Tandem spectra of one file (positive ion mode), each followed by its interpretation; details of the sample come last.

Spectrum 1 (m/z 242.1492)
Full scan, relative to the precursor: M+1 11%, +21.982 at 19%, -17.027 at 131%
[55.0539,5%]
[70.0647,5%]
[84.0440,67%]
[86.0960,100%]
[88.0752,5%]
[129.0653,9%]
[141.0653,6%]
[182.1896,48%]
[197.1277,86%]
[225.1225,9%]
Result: Ion formula C11H20N3O3+; adduct and structure open. Likely class: Carboxylic acids and derivatives. Estimated probability 0.99. RT = 182 s Collision energy 35.
Peak formulas, by exact mass: 55.0539: C4H7+; 70.0647: C4H8N+; 84.0440: C4H6NO+; 86.0960: C5H12N+; 88.0752: C4H10NO+; 129.0653: C5H9N2O2+; 141.0653: C6H9N2O2+; 197.1277: C10H17N2O2+; 225.1225: C11H17N2O3+

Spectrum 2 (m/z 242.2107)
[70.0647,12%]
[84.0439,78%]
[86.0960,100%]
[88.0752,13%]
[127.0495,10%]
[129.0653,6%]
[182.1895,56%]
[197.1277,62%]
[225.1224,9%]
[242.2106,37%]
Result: Ion formula C14H28NO2+; adduct and structure open. Estimated probability 0.95. RT = 183 s Collision energy 35.
Peak formulas, by exact mass: 70.0647: C4H8N+; 84.0439: C4H6NO+; 86.0960: C5H12N+; 88.0752: C4H10NO+; 182.1895: C12H24N+; 242.2106: precursor

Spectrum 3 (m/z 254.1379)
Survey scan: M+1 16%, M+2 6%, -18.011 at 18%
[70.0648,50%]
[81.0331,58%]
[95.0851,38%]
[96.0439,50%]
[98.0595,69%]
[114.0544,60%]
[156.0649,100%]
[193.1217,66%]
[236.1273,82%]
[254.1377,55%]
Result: Ion formula C13H20NO4+; adduct and structure open. Estimated probability 0.99. RT = 184 s Collision energy 35.
Peak formulas, by exact mass: 70.0648: C4H8N+; 81.0331: C5H5O+; 95.0851: C7H11+; 96.0439: C5H6NO+; 98.0595: C5H8NO+; 114.0544: C5H8NO2+; 156.0649: C7H10NO3+; 193.1217: C12H17O2+; 236.1273: C13H18NO3+; 254.1377: precursor

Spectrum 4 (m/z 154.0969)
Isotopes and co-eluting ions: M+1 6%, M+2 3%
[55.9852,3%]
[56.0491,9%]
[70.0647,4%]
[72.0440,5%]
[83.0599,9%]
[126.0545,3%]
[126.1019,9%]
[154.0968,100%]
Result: Ion formula C7H12N3O+; adduct and structure open. Estimated probability 1.00. RT = 184 s Collision energy 35.
Peak formulas, by exact mass: 56.0491: C3H6N+; 70.0647: C4H8N+; 72.0440: C3H6NO+; 83.0599: C4H7N2+; 126.1019: C6H12N3+; 154.0968: precursor

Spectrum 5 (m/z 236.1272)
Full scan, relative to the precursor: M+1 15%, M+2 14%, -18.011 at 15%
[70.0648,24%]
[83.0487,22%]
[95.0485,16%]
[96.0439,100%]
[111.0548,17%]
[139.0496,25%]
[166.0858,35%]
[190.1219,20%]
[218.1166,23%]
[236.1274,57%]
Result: Ion formula C13H18NO3+; adduct and structure open. Estimated probability 0.92. RT = 184 s Collision energy 35.
Peak formulas, by exact mass: 70.0648: C4H8N+; 83.0487: C5H7O+; 95.0485: C6H7O+; 96.0439: C5H6NO+; 166.0858: C9H12NO2+; 190.1219: C12H16NO+; 218.1166: C13H16NO2+; 236.1274: precursor

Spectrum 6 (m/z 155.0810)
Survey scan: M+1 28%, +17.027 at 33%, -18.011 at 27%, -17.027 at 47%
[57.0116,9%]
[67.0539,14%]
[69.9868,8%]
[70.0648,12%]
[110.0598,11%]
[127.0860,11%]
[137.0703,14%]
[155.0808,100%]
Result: Unassigned. RT = 185 s Collision energy 35.

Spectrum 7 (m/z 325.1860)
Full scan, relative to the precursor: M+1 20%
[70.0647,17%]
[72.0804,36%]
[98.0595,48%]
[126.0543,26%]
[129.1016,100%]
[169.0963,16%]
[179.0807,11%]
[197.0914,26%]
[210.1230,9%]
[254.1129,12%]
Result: C15H25N4O4+; most likely C15H24N4O4 as [M+H]+. No structure assigned. Likely class: Carboxylic acids and derivatives. Estimated probability 0.94. RT = 185 s Collision energy 35.
Candidates for C15H24N4O4 [M+H]+, with the chance of each: CC(NC(=O)C1CCCN1C=O)C(=O)NCC(=O)N1CCCC1 (in silico) 0.16; something else 0.84
Peak formulas, by exact mass: 70.0647: C4H8N+; 72.0804: C4H10N+; 98.0595: C5H8NO+; 126.0543: C6H8NO2+; 129.1016: C6H13N2O+; 169.0963: C8H13N2O2+; 179.0807: C9H11N2O2+; 197.0914: C9H13N2O3+; 210.1230: C10H16N3O2+; 254.1129: C11H16N3O4+

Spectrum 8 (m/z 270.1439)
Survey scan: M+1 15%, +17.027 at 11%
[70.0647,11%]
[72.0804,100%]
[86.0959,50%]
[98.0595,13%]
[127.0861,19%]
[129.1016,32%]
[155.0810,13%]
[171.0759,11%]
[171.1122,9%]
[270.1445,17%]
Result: Tentative composition C12H20N3O4+. Estimated probability 0.82. RT = 185 s Collision energy 35.
Peak formulas, by exact mass: 70.0647: C4H8N+; 72.0804: C4H10N+; 86.0959: C5H12N+; 98.0595: C5H8NO+; 127.0861: C6H11N2O+; 129.1016: C6H13N2O+; 155.0810: C7H11N2O2+; 171.0759: C7H11N2O3+; 171.1122: C8H15N2O2+; 270.1445: precursor

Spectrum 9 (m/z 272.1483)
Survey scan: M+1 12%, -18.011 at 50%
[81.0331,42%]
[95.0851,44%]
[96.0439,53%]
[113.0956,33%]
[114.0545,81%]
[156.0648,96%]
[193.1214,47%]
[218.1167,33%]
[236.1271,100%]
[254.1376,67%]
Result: Ion formula C13H22NO5+; adduct and structure open. Estimated probability 0.99. RT = 185 s Collision energy 35.
Peak formulas, by exact mass: 81.0331: C5H5O+; 95.0851: C7H11+; 96.0439: C5H6NO+; 113.0956: C7H13O+; 114.0545: C5H8NO2+; 156.0648: C7H10NO3+; 193.1214: C12H17O2+; 218.1167: C13H16NO2+; 236.1271: C13H18NO3+; 254.1376: C13H20NO4+

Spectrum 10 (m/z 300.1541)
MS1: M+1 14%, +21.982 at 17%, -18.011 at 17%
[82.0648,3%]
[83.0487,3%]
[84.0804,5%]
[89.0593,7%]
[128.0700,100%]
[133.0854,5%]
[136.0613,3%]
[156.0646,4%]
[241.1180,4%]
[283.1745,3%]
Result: C13H22N3O5+; most likely C13H21N3O5 as [M+H]+. No structure assigned. Likely class: Carboxylic acids and derivatives. Estimated probability 0.99. RT = 186 s Collision energy 35.
Peak formulas, by exact mass: 84.0804: C5H10N+; 89.0593: C4H9O2+; 128.0700: C6H10NO2+; 133.0854: C6H13O3+

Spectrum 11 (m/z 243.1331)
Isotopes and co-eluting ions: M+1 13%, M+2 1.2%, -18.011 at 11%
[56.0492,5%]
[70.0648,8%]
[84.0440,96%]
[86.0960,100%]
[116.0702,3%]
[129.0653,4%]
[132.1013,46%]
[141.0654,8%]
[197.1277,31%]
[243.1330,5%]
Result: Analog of Pyroglutamylvaline (CC(C)C(NC(=O)C1CCC(=O)N1)C(=O)O); mass difference +14.0157, +CH2. That gives C11H18N2O4 ([M+H]+). Suggests one more CH2 (methylated form or homolog). Treat the relationship as a lead only. RT = 186 s Collision energy 35.
Peak formulas, by exact mass: 56.0492: C3H6N+; 70.0648: C4H8N+; 84.0440: C4H6NO+; 86.0960: C5H12N+; 116.0702: C5H10NO2+; 129.0653: C5H9N2O2+; 132.1013: C6H14NO2+; 197.1277: C10H17N2O2+; 243.1330: precursor

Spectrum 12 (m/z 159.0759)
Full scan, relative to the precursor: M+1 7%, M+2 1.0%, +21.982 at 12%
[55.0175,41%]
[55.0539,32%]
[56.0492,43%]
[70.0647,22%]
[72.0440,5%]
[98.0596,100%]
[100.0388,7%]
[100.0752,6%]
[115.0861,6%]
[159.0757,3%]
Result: Ion formula C6H11N2O3+; adduct and structure open. Estimated probability 0.99. RT = 187 s Collision energy 35.
Candidates for C6H10N2O3 [M+H]+, with the chance of each: (5-oxopyrrolidin-2-yl)methylcarbamic acid, O=C(O)NCC1CCC(=O)N1 0.08; 3-(2-oxo-1,3-oxazolidin-5-yl)propanamide, NC(=O)CCC1CNC(=O)O1 0.05; (6-oxopiperidin-3-yl)carbamic acid, O=C(O)NC1CCC(=O)NC1 0.03; something else 0.84
Peak formulas, by exact mass: 55.0175: C3H3O+; 55.0539: C4H7+; 56.0492: C3H6N+; 70.0647: C4H8N+; 72.0440: C3H6NO+; 98.0596: C5H8NO+; 100.0388: C4H6NO2+; 100.0752: C5H10NO+; 115.0861: C5H11N2O+; 159.0757: precursor

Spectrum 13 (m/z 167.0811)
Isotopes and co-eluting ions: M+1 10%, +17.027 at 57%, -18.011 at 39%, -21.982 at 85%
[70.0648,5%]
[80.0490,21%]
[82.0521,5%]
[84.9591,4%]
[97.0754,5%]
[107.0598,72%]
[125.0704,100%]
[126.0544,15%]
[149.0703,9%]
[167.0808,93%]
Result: Ion formula C8H11N2O2+; adduct and structure open. Estimated probability 1.00. RT = 187 s Collision energy 35.
Peak formulas, by exact mass: 70.0648: C4H8N+; 80.0490: C5H6N+; 97.0754: C5H9N2+; 107.0598: C6H7N2+; 125.0704: C6H9N2O+; 126.0544: C6H8NO2+; 149.0703: C8H9N2O+; 167.0808: precursor

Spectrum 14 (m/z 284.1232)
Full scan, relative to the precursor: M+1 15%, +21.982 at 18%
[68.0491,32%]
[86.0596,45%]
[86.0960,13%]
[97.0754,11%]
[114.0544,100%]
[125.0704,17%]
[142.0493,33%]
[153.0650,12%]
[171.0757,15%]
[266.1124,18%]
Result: Ion formula C12H18N3O5+; adduct and structure open. Likely class: Carboxylic acids and derivatives. Estimated probability 1.00. RT = 188 s Collision energy 35.
Peak formulas, by exact mass: 68.0491: C4H6N+; 86.0596: C4H8NO+; 86.0960: C5H12N+; 97.0754: C5H9N2+; 114.0544: C5H8NO2+; 125.0704: C6H9N2O+; 142.0493: C6H8NO3+; 153.0650: C7H9N2O2+; 171.0757: C7H11N2O3+; 266.1124: C12H16N3O4+

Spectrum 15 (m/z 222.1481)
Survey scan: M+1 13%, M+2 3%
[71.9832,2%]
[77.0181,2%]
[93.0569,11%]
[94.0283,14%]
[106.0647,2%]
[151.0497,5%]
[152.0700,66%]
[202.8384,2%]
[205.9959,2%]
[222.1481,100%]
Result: Ion formula C13H20NO2+; adduct and structure open. Estimated probability 0.98. RT = 188 s Collision energy 35.
Peak formulas, by exact mass: 93.0569: C6H7N+•; 94.0283: C5H4NO+; 152.0700: C8H10NO2+; 222.1481: precursor

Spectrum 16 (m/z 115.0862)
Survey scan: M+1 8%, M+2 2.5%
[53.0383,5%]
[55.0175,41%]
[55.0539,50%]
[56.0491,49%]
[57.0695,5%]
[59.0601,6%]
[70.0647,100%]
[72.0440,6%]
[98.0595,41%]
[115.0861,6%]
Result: Ion formula C5H11N2O+; adduct and structure open. Estimated probability 1.00. RT = 188 s Collision energy 35.
Peak formulas, by exact mass: 53.0383: C4H5+; 55.0175: C3H3O+; 55.0539: C4H7+; 56.0491: C3H6N+; 57.0695: C4H9+; 59.0601: C2H7N2+; 70.0647: C4H8N+; 72.0440: C3H6NO+; 98.0595: C5H8NO+; 115.0861: precursor

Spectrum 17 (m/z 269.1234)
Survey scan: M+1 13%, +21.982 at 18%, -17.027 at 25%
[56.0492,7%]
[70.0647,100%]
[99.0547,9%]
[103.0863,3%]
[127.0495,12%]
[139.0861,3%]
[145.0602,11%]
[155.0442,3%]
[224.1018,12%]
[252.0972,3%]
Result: C11H17N4O4+; most likely C11H16N4O4 as [M+H]+. No structure assigned. Likely class: Carboxylic acids and derivatives. Estimated probability 0.98. RT = 189 s Collision energy 35.
Candidates for C11H16N4O4 [M+H]+, with the chance of each: CN1CC(=O)N(CC(=O)N2CCCC2C(N)=O)C1=O (in silico) 0.16; something else 0.84
Peak formulas, by exact mass: 56.0492: C3H6N+; 70.0647: C4H8N+; 99.0547: C4H7N2O+; 127.0495: C5H7N2O2+; 145.0602: C5H9N2O3+; 224.1018: C10H14N3O3+

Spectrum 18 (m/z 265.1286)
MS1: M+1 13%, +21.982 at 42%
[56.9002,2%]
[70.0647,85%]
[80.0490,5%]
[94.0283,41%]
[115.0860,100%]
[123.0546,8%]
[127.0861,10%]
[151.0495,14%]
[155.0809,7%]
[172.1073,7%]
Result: C12H17N4O3+; most likely C12H16N4O3 as [M+H]+. No structure assigned. Likely class: Carboxylic acids and derivatives. Estimated probability 0.97. RT = 189 s Collision energy 35.
Peak formulas, by exact mass: 70.0647: C4H8N+; 80.0490: C5H6N+; 94.0283: C5H4NO+; 115.0860: C5H11N2O+; 123.0546: C6H7N2O+; 127.0861: C6H11N2O+; 151.0495: C7H7N2O2+; 155.0809: C7H11N2O2+; 172.1073: C7H14N3O2+

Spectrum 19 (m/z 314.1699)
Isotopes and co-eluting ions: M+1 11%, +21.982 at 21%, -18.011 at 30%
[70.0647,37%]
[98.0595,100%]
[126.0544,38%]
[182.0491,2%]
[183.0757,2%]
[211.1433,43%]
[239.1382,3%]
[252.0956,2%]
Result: C14H24N3O5+; most likely C14H23N3O5 as [M+H]+. No structure assigned. Estimated probability 0.98. RT = 190 s Collision energy 35.
Candidates for C14H23N3O5 [M+H]+, with the chance of each: CC(C)CC(NC(=O)C1CCCN1C=O)C(=O)NCC(=O)O (in silico) 0.08; CCC(C)C(NC(=O)C1CCCN1C=O)C(=O)NCC(=O)O (in silico) 0.08; something else 0.84
Peak formulas, by exact mass: 70.0647: C4H8N+; 98.0595: C5H8NO+; 126.0544: C6H8NO2+; 211.1433: C11H19N2O2+

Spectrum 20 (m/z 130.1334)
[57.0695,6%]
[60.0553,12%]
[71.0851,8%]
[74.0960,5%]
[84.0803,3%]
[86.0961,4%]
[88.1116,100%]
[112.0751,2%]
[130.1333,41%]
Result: C6H16N3+; most likely C6H15N3 as [M+H]+. No structure assigned. Likely class: Organonitrogen compounds. Estimated probability 0.99. RT = 191 s Collision energy 35.
Candidates for C6H15N3 [M+H]+, with the chance of each: 2-pentylguanidine, CCCCCN=C(N)N 0.06; 2-(3-methylbutyl)guanidine, CC(C)CCN=C(N)N 0.05; something else 0.89
Peak formulas, by exact mass: 57.0695: C4H9+; 71.0851: C5H11+; 74.0960: C4H12N+; 88.1116: C5H14N+; 130.1333: precursor

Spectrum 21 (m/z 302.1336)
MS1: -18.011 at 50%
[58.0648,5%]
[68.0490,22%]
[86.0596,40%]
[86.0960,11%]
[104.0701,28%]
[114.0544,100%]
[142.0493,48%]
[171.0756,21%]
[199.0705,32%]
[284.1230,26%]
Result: C12H20N3O6+; most likely C12H19N3O6 as [M+H]+. No structure assigned. Likely class: Carboxylic acids and derivatives. Estimated probability 0.78. RT = 191 s Collision energy 35.
Peak formulas, by exact mass: 58.0648: C3H8N+; 68.0490: C4H6N+; 86.0596: C4H8NO+; 86.0960: C5H12N+; 104.0701: C4H10NO2+; 114.0544: C5H8NO2+; 142.0493: C6H8NO3+; 171.0756: C7H11N2O3+; 199.0705: C8H11N2O4+; 284.1230: C12H18N3O5+

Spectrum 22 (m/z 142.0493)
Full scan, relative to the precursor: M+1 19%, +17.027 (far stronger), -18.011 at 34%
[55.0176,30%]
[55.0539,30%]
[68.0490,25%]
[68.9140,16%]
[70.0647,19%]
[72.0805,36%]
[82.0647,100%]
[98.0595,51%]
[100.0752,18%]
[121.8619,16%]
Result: Ion formula C6H8NO3+; adduct and structure open. Possibly formed in the source. Estimated probability 0.96. RT = 191 s Collision energy 35.
Peak formulas, by exact mass: 55.0176: C3H3O+; 55.0539: C4H7+; 68.0490: C4H6N+; 70.0647: C4H8N+; 98.0595: C5H8NO+

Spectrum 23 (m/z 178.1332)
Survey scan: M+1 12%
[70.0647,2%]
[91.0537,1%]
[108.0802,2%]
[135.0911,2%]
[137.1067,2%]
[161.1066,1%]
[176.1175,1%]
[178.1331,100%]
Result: Ion formula C10H16N3+; adduct and structure open. Estimated probability 1.00. RT = 192 s Collision energy 35.
Peak formulas, by exact mass: 70.0647: C4H8N+; 91.0537: C7H7+; 108.0802: C7H10N+; 135.0911: C8H11N2+; 137.1067: C8H13N2+; 161.1066: C10H13N2+; 178.1331: precursor

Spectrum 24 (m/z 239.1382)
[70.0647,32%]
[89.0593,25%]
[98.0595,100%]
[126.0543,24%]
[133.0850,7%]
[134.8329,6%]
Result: Ion formula C12H19N2O3+; adduct and structure open. Estimated probability 0.99. RT = 192 s Collision energy 35.
Candidates for C12H18N2O3 [M+H]+, with the chance of each: O=C1CCCN1CC(=O)N1CC(O)(C2CC2)C1 0.20; something else 0.80
Peak formulas, by exact mass: 70.0647: C4H8N+; 98.0595: C5H8NO+; 126.0543: C6H8NO2+

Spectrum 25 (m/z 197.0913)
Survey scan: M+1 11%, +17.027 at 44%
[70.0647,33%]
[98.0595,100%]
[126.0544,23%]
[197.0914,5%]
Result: Ion formula C9H13N2O3+; adduct and structure open. Estimated probability 0.99. RT = 194 s Collision energy 35.
Candidates for C9H14N2O4 [M+H-H2O]+, with the chance of each: 2-[[2-(2-oxopyrrolidin-1-yl)acetyl]amino]propanoic acid, CC(NC(=O)CN1CCCC1=O)C(=O)O 0.23; something else 0.77
Peak formulas, by exact mass: 70.0647: C4H8N+; 98.0595: C5H8NO+; 126.0544: C6H8NO2+; 197.0914: precursor

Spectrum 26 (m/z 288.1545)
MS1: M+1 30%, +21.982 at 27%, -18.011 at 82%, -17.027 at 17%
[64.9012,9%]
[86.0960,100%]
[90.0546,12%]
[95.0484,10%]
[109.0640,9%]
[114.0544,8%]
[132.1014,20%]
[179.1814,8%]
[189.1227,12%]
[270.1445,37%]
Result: C12H22N3O5+; most likely C12H21N3O5 as [M+H]+. No structure assigned. Estimated probability 0.95. RT = 194 s Collision energy 35.
Peak formulas, by exact mass: 86.0960: C5H12N+; 90.0546: C3H8NO2+; 95.0484: C6H7O+; 109.0640: C7H9O+; 114.0544: C5H8NO2+; 132.1014: C6H14NO2+; 189.1227: C8H17N2O3+; 270.1445: C12H20N3O4+

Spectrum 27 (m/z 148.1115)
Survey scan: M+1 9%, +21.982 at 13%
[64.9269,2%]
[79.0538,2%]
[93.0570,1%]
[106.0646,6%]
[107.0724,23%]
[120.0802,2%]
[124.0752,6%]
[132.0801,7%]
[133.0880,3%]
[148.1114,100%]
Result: Ion formula C10H14N+; adduct and structure open. Estimated probability 0.97. RT = 195 s Collision energy 35.
Peak formulas, by exact mass: 79.0538: C6H7+; 106.0646: C7H8N+; 107.0724: C7H9N+•; 120.0802: C8H10N+; 132.0801: C9H10N+; 148.1114: precursor

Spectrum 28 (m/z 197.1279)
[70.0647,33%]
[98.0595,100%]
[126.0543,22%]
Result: Ion formula C10H17N2O2+; adduct and structure open. Likely class: Carboxylic acids and derivatives. Estimated probability 0.99. RT = 195 s Collision energy 35.
Candidates for C10H16N2O2 [M+H]+, with the chance of each: 2-(pyrrolidine-1-carbonyl)pyrrolidine-1-carbaldehyde, O=CN1CCCC1C(=O)N1CCCC1 0.14; 1-(2-oxo-2-pyrrolidin-1-ylethyl)pyrrolidin-2-one, O=C(CN1CCCC1=O)N1CCCC1 0.03; something else 0.83
Peak formulas, by exact mass: 70.0647: C4H8N+; 98.0595: C5H8NO+; 126.0543: C6H8NO2+

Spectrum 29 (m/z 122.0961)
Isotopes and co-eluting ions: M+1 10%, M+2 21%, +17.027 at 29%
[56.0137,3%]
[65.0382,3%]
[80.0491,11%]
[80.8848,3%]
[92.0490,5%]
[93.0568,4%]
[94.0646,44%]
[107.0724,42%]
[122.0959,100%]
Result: Ion formula C8H12N+; adduct and structure open. Estimated probability 1.00. RT = 195 s Collision energy 35.
Peak formulas, by exact mass: 65.0382: C5H5+; 80.0491: C5H6N+; 92.0490: C6H6N+; 94.0646: C6H8N+; 107.0724: C7H9N+•; 122.0959: precursor

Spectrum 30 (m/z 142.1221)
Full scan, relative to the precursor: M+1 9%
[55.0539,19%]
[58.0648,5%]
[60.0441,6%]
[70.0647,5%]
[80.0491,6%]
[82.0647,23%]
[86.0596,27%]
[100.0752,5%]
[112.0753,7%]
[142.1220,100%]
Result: Ion formula C8H16NO+; adduct and structure open. Possibly formed in the source. Estimated probability 1.00. RT = 196 s Collision energy 35.
Peak formulas, by exact mass: 55.0539: C4H7+; 58.0648: C3H8N+; 60.0441: C2H6NO+; 70.0647: C4H8N+; 80.0491: C5H6N+; 82.0647: C5H8N+; 86.0596: C4H8NO+; 100.0752: C5H10NO+; 112.0753: C6H10NO+; 142.1220: precursor

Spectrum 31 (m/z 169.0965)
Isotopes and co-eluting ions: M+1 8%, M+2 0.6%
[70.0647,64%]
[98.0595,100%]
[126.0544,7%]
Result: Ion formula C8H13N2O2+; adduct and structure open. Estimated probability 1.00. RT = 196 s Collision energy 35.
Peak formulas, by exact mass: 70.0647: C4H8N+; 98.0595: C5H8NO+; 126.0544: C6H8NO2+

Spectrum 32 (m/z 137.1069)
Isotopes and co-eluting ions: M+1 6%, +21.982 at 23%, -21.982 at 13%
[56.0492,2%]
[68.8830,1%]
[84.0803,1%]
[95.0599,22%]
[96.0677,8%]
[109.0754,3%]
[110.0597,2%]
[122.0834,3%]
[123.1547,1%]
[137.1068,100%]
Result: Ion formula C8H13N2+; adduct and structure open. Estimated probability 1.00. RT = 197 s Collision energy 35.
Peak formulas, by exact mass: 56.0492: C3H6N+; 84.0803: C5H10N+; 95.0599: C5H7N2+; 109.0754: C6H9N2+; 122.0834: C7H10N2+•; 137.1068: precursor

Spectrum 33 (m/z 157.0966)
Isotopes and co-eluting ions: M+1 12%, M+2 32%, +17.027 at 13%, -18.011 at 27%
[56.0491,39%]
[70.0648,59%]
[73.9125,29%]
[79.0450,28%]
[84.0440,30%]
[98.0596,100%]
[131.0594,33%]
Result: Ion formula C7H13N2O2+; adduct and structure open. Estimated probability 0.99. RT = 198 s Collision energy 35.
Peak formulas, by exact mass: 56.0491: C3H6N+; 70.0648: C4H8N+; 84.0440: C4H6NO+; 98.0596: C5H8NO+

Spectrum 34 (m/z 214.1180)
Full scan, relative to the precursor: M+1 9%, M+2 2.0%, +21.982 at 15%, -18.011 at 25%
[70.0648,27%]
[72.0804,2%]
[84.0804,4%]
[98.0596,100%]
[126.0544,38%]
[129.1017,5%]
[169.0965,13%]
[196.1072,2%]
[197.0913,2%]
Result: C9H16N3O3+; most likely C9H15N3O3 as [M+H]+. No structure assigned. Likely class: Carboxylic acids and derivatives. Estimated probability 0.91. RT = 198 s Collision energy 35.
Candidates for C9H15N3O3 [M+H]+, with the chance of each: CC(NC(=O)C1CCCN1C=O)C(N)=O (in silico) 0.13; 2-[[2-(2-oxopyrrolidin-1-yl)acetyl]amino]propanamide, CC(NC(=O)CN1CCCC1=O)C(N)=O 0.08; something else 0.79
Peak formulas, by exact mass: 70.0648: C4H8N+; 84.0804: C5H10N+; 98.0596: C5H8NO+; 126.0544: C6H8NO2+; 129.1017: C6H13N2O+; 169.0965: C8H13N2O2+

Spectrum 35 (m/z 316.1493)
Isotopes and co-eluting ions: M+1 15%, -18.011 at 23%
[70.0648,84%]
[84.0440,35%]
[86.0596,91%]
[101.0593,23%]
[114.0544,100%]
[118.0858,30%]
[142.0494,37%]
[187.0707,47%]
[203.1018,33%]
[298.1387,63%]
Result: C13H22N3O6+; most likely C13H21N3O6 as [M+H]+. No structure assigned. Likely class: Carboxylic acids and derivatives. Estimated probability 0.96. RT = 198 s Collision energy 35.
Peak formulas, by exact mass: 70.0648: C4H8N+; 84.0440: C4H6NO+; 86.0596: C4H8NO+; 101.0593: C5H9O2+; 114.0544: C5H8NO2+; 118.0858: C5H12NO2+; 142.0494: C6H8NO3+; 187.0707: C7H11N2O4+; 203.1018: C8H15N2O4+; 298.1387: C13H20N3O5+

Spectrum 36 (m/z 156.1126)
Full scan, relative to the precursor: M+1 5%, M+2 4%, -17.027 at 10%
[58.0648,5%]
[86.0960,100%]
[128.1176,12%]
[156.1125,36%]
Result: C7H14N3O+; most likely C7H13N3O as [M+H]+. No structure assigned. Estimated probability 0.98. RT = 198 s Collision energy 35.
Peak formulas, by exact mass: 58.0648: C3H8N+; 86.0960: C5H12N+; 128.1176: C6H14N3+; 156.1125: precursor

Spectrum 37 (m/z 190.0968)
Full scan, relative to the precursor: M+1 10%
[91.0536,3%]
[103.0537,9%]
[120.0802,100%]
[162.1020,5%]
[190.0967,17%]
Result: C10H12N3O+; most likely C10H11N3O as [M+H]+. No structure assigned. Estimated probability 0.98. RT = 199 s Collision energy 35.
Candidates for C10H11N3O [M+H]+, with the chance of each: 2-amino-4-benzyl-1,4-dihydroimidazol-5-one, NC1=NC(Cc2ccccc2)C(=O)N1 0.13; something else 0.87
Peak formulas, by exact mass: 103.0537: C8H7+; 120.0802: C8H10N+; 162.1020: C9H12N3+; 190.0967: precursor

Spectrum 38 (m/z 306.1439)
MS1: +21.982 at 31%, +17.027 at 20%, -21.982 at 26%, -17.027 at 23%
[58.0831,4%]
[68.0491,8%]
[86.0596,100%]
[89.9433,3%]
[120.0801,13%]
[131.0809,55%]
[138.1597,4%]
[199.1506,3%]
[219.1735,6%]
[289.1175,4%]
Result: Ion formula C15H20N3O4+; adduct and structure open. Estimated probability 0.99. RT = 199 s Collision energy 35.
Peak formulas, by exact mass: 68.0491: C4H6N+; 86.0596: C4H8NO+; 120.0801: C8H10N+; 131.0809: C5H11N2O2+

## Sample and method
Species: Homo sapiens
Acquired on: Obitrap ID-X Tribrid
Material: tibial bone
Decomposition stage: Skeletonised
Clinical group: deceased body donor
Method: HILIC, positive ESI, metabolomics
Time: 834 days post-mortem
Title: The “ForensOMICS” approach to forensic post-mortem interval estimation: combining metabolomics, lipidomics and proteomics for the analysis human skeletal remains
